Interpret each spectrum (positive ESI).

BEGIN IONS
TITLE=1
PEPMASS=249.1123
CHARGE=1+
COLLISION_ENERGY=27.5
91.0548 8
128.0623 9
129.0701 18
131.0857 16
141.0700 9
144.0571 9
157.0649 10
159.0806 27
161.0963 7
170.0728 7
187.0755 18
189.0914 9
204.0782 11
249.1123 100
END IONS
Composition C14H17O4+; not identified further. Confidence 1.00.
Peaks:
- 91.0548 C7H7+
- 128.0623 C10H8+•
- 129.0701 C10H9+
- 131.0857 C10H11+
- 141.0700 C11H9+
- 144.0571 C10H8O+•
- 157.0649 C11H9O+
- 159.0806 C11H11O+
- 161.0963 C11H13O+
- 170.0728 C12H10O+•
- 187.0755 C12H11O2+
- 189.0914 C12H13O2+
- 204.0782 C12H12O3+•
- 249.1123 C14H17O4+ (precursor)

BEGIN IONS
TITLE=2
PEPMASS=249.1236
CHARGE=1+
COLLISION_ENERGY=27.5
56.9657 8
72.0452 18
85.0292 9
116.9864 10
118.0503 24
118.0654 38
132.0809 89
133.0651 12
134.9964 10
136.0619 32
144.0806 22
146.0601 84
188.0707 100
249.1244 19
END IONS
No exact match. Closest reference: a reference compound, CCCNC(Cc1c[nH]c2ccccc12)C(=O)O ([M+H]+ 247.1441), shifted by +1.9793 (+O -CH2). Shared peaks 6, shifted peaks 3. Ion C13H17N2O3+, neutral C13H16N2O3. Treat the relationship as a lead only.
Peaks:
- 72.0452 C3H6NO+
- 118.0503 C4H8NO3+
- 118.0654 C8H8N+
- 132.0809 C9H10N+
- 144.0806 C10H10N+
- 146.0601 C9H8NO+
- 188.0707 C11H10NO2+
- 249.1244 C13H17N2O3+ (precursor)

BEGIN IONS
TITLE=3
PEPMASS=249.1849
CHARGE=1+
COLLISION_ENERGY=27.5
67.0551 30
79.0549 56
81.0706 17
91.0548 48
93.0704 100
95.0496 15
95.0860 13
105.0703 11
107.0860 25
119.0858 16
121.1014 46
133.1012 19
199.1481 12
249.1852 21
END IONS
Composition C16H25O2+; not identified further. Confidence 1.00.
Peaks:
- 67.0551 C5H7+
- 79.0549 C6H7+
- 81.0706 C6H9+
- 91.0548 C7H7+
- 93.0704 C7H9+
- 95.0496 C6H7O+
- 95.0860 C7H11+
- 105.0703 C8H9+
- 107.0860 C8H11+
- 119.0858 C9H11+
- 121.1014 C9H13+
- 133.1012 C10H13+
- 199.1481 C15H19+
- 249.1852 C16H25O2+ (precursor)

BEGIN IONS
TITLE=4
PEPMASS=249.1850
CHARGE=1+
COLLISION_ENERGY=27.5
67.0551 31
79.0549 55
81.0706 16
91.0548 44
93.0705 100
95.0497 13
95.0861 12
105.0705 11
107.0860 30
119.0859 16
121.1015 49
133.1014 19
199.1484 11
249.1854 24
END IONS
Composition C16H25O2+; not identified further. Confidence 1.00.
Peaks:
- 67.0551 C5H7+
- 79.0549 C6H7+
- 81.0706 C6H9+
- 91.0548 C7H7+
- 93.0705 C7H9+
- 95.0497 C6H7O+
- 95.0861 C7H11+
- 105.0705 C8H9+
- 107.0860 C8H11+
- 119.0859 C9H11+
- 121.1015 C9H13+
- 133.1014 C10H13+
- 199.1484 C15H19+
- 249.1854 C16H25O2+ (precursor)

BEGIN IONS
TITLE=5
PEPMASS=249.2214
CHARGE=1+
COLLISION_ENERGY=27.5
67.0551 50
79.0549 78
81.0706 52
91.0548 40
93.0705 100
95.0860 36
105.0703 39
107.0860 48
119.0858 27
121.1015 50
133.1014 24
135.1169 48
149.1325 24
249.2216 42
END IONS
Composition C17H29O+; not identified further. Confidence 1.00.
Peaks:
- 67.0551 C5H7+
- 79.0549 C6H7+
- 81.0706 C6H9+
- 91.0548 C7H7+
- 93.0705 C7H9+
- 95.0860 C7H11+
- 105.0703 C8H9+
- 107.0860 C8H11+
- 119.0858 C9H11+
- 121.1015 C9H13+
- 133.1014 C10H13+
- 135.1169 C10H15+
- 149.1325 C11H17+
- 249.2216 C17H29O+ (precursor)

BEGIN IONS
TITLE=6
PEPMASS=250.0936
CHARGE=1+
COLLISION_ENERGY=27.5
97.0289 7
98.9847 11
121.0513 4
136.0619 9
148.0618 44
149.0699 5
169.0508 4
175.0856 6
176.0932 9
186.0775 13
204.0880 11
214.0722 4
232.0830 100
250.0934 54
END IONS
C10H12N5O3+; most likely C10H11N5O3 as [M+H]+. No structure assigned. Confidence 0.93.
Chance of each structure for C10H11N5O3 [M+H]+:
- O=C(O)C(=CCNc1ncnc2nc[nH]c12)CO (in silico): 8%
- 8,5'-Cyclo-2'-deoxyadenosine, Nc1ncnc2c1nc1n2C2CC(O)C(O2)C1O: 6%
- not listed: 86%
Peaks:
- 97.0289 C5H5O2+
- 136.0619 C5H6N5+
- 148.0618 C6H6N5+
- 176.0932 C8H10N5+
- 186.0775 C9H8N5+
- 204.0880 C9H10N5O+
- 232.0830 C10H10N5O2+
- 250.0934 C10H12N5O3+ (precursor)

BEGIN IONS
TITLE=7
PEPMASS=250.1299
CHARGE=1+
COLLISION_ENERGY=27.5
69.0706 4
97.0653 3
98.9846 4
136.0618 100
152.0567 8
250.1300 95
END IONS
C11H16N5O2+; most likely C11H15N5O2 as [M+H]+. No structure assigned. Confidence 0.96.
Peaks:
- 136.0618 C5H6N5+
- 152.0567 C5H6N5O+
- 250.1300 C11H16N5O2+ (precursor)

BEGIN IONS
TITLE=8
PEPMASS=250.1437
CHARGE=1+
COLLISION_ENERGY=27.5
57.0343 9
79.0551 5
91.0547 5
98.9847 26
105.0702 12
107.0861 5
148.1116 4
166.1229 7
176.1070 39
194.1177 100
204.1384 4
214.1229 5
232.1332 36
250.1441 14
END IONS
Composition C14H20NO3+; not identified further. Confidence 0.99.
Peaks:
- 57.0343 C3H5O+
- 79.0551 C6H7+
- 91.0547 C7H7+
- 105.0702 C8H9+
- 107.0861 C8H11+
- 148.1116 C10H14N+
- 166.1229 C10H16NO+
- 176.1070 C11H14NO+
- 194.1177 C11H16NO2+
- 214.1229 C14H16NO+
- 232.1332 C14H18NO2+
- 250.1441 C14H20NO3+ (precursor)

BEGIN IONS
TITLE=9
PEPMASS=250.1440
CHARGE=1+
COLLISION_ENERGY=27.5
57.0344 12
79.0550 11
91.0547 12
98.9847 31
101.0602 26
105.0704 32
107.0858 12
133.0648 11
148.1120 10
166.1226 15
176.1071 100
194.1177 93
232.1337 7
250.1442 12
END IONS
Composition C14H20NO3+; not identified further. Confidence 0.99.
Peaks:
- 57.0344 C3H5O+
- 79.0550 C6H7+
- 91.0547 C7H7+
- 101.0602 C5H9O2+
- 105.0704 C8H9+
- 107.0858 C8H11+
- 133.0648 C9H9O+
- 148.1120 C10H14N+
- 166.1226 C10H16NO+
- 176.1071 C11H14NO+
- 194.1177 C11H16NO2+
- 232.1337 C14H18NO2+
- 250.1442 C14H20NO3+ (precursor)

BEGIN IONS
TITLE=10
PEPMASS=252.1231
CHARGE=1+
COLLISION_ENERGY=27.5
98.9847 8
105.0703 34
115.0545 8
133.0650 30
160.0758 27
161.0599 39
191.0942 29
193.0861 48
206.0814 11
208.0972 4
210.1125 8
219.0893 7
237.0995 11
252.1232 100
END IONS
Composition C13H18NO4+; not identified further. Confidence 0.91.
Peaks:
- 105.0703 C8H9+
- 115.0545 C9H7+
- 133.0650 C9H9O+
- 160.0758 C10H10NO+
- 161.0599 C10H9O2+
- 191.0942 C11H13NO2+•
- 193.0861 C11H13O3+
- 206.0814 C11H12NO3+
- 208.0972 C11H14NO3+
- 210.1125 C11H16NO3+
- 219.0893 C12H13NO3+•
- 237.0995 C12H15NO4+•
- 252.1232 C13H18NO4+ (precursor)

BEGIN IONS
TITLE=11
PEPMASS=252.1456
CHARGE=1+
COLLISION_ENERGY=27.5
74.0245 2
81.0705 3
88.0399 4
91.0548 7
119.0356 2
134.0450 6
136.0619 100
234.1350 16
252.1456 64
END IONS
C11H18N5O2+; most likely C11H17N5O2 as [M+H]+. No structure assigned. Class: Imidazopyrimidines. Confidence 0.86.
Peaks:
- 88.0399 C3H6NO2+
- 91.0548 C7H7+
- 136.0619 C5H6N5+
- 234.1350 C11H16N5O+
- 252.1456 C11H18N5O2+ (precursor)

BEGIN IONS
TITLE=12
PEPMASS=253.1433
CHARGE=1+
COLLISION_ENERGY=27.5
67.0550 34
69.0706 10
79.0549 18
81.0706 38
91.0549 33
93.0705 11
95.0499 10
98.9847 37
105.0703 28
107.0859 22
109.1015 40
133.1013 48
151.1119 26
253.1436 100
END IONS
Composition C14H21O4+; not identified further. Confidence 0.99.
Peaks:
- 67.0550 C5H7+
- 69.0706 C5H9+
- 79.0549 C6H7+
- 81.0706 C6H9+
- 91.0549 C7H7+
- 93.0705 C7H9+
- 95.0499 C6H7O+
- 105.0703 C8H9+
- 107.0859 C8H11+
- 109.1015 C8H13+
- 133.1013 C10H13+
- 151.1119 C10H15O+
- 253.1436 C14H21O4+ (precursor)

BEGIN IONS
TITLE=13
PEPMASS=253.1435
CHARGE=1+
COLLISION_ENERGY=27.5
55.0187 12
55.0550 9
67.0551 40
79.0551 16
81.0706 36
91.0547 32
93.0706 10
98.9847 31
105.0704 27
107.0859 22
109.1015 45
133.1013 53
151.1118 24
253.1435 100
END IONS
Composition C14H21O4+; not identified further. Confidence 0.99.
Peaks:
- 55.0187 C3H3O+
- 55.0550 C4H7+
- 67.0551 C5H7+
- 79.0551 C6H7+
- 81.0706 C6H9+
- 91.0547 C7H7+
- 93.0706 C7H9+
- 105.0704 C8H9+
- 107.0859 C8H11+
- 109.1015 C8H13+
- 133.1013 C10H13+
- 151.1118 C10H15O+
- 253.1435 C14H21O4+ (precursor)

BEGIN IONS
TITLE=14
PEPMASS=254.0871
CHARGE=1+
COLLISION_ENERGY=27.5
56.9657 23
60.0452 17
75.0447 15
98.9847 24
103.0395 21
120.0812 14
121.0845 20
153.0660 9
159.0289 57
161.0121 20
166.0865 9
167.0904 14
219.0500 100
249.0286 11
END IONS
C8H16NO8+; most likely C8H12O8 as [M+NH4]+. No structure assigned. Confidence 0.97.
Peaks:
- 75.0447 C3H7O2+
- 103.0395 C4H7O3+
- 159.0289 C6H7O5+
- 219.0500 C8H11O7+

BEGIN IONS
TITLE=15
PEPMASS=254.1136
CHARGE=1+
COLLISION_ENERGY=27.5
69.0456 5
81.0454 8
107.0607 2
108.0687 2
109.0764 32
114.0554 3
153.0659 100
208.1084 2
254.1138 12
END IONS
C11H16N3O4+; most likely C11H15N3O4 as [M+H]+. No structure assigned. Class: Carboxylic acids and derivatives. Confidence 0.80.
Peaks:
- 69.0456 C3H5N2+
- 81.0454 C4H5N2+
- 109.0764 C6H9N2+
- 153.0659 C7H9N2O2+
- 254.1138 C11H16N3O4+ (precursor)

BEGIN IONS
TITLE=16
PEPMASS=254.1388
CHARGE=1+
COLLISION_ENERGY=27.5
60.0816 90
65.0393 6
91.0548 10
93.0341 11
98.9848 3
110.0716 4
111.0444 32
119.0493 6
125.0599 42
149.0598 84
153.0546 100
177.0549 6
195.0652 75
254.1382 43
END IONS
Composition C13H20NO4+; not identified further. Confidence 1.00.
Peaks:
- 60.0816 C3H10N+
- 65.0393 C5H5+
- 91.0548 C7H7+
- 93.0341 C6H5O+
- 111.0444 C6H7O2+
- 119.0493 C8H7O+
- 125.0599 C7H9O2+
- 149.0598 C9H9O2+
- 153.0546 C8H9O3+
- 177.0549 C10H9O3+
- 195.0652 C10H11O4+
- 254.1382 C13H20NO4+ (precursor)

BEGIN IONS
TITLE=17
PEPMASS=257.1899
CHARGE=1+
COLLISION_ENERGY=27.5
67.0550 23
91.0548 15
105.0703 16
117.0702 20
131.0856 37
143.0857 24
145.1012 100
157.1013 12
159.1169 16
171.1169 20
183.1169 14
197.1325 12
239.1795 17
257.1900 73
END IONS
Composition C18H25O+; not identified further. Confidence 1.00.
Peaks:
- 67.0550 C5H7+
- 91.0548 C7H7+
- 105.0703 C8H9+
- 117.0702 C9H9+
- 131.0856 C10H11+
- 143.0857 C11H11+
- 145.1012 C11H13+
- 157.1013 C12H13+
- 159.1169 C12H15+
- 171.1169 C13H15+
- 183.1169 C14H15+
- 197.1325 C15H17+
- 239.1795 C18H23+
- 257.1900 C18H25O+ (precursor)

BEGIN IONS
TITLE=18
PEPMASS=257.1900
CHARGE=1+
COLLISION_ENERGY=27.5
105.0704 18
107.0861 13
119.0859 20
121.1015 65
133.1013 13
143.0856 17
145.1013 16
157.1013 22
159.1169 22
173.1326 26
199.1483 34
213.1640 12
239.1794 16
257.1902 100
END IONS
Composition C18H25O+; not identified further. Class: Prenol lipids. Confidence 1.00.
Peaks:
- 105.0704 C8H9+
- 107.0861 C8H11+
- 119.0859 C9H11+
- 121.1015 C9H13+
- 133.1013 C10H13+
- 143.0856 C11H11+
- 145.1013 C11H13+
- 157.1013 C12H13+
- 159.1169 C12H15+
- 173.1326 C13H17+
- 199.1483 C15H19+
- 213.1640 C16H21+
- 239.1794 C18H23+
- 257.1902 C18H25O+ (precursor)

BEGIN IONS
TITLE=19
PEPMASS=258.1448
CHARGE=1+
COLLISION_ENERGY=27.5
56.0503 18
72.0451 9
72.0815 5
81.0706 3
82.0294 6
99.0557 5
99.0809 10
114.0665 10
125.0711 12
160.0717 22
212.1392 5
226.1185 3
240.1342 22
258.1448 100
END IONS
Composition C11H20N3O4+; not identified further. Confidence 0.99.
Peaks:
- 56.0503 C3H6N+
- 72.0451 C3H6NO+
- 72.0815 C4H10N+
- 81.0706 C6H9+
- 82.0294 C4H4NO+
- 99.0557 C4H7N2O+
- 99.0809 C6H11O+
- 114.0665 C4H8N3O+
- 125.0711 C6H9N2O+
- 160.0717 C5H10N3O3+
- 212.1392 C10H18N3O2+
- 226.1185 C10H16N3O3+
- 240.1342 C11H18N3O3+
- 258.1448 C11H20N3O4+ (precursor)

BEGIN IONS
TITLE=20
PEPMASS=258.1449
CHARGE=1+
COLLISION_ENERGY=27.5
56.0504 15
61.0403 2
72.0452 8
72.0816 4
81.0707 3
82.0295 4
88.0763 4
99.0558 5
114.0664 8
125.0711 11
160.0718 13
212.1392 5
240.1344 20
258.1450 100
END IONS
Composition C11H20N3O4+; not identified further. Confidence 0.99.
Peaks:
- 56.0504 C3H6N+
- 72.0452 C3H6NO+
- 72.0816 C4H10N+
- 81.0707 C6H9+
- 82.0295 C4H4NO+
- 88.0763 C4H10NO+
- 99.0558 C4H7N2O+
- 114.0664 C4H8N3O+
- 125.0711 C6H9N2O+
- 160.0718 C5H10N3O3+
- 212.1392 C10H18N3O2+
- 240.1344 C11H18N3O3+
- 258.1450 C11H20N3O4+ (precursor)

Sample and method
Organism listed for the study: Wisteria sinensis
Mass spectrometer: Q Exactive
Dataset: Reference metabolome of Wisteria sinensis, several tissues, redundant spectra removed
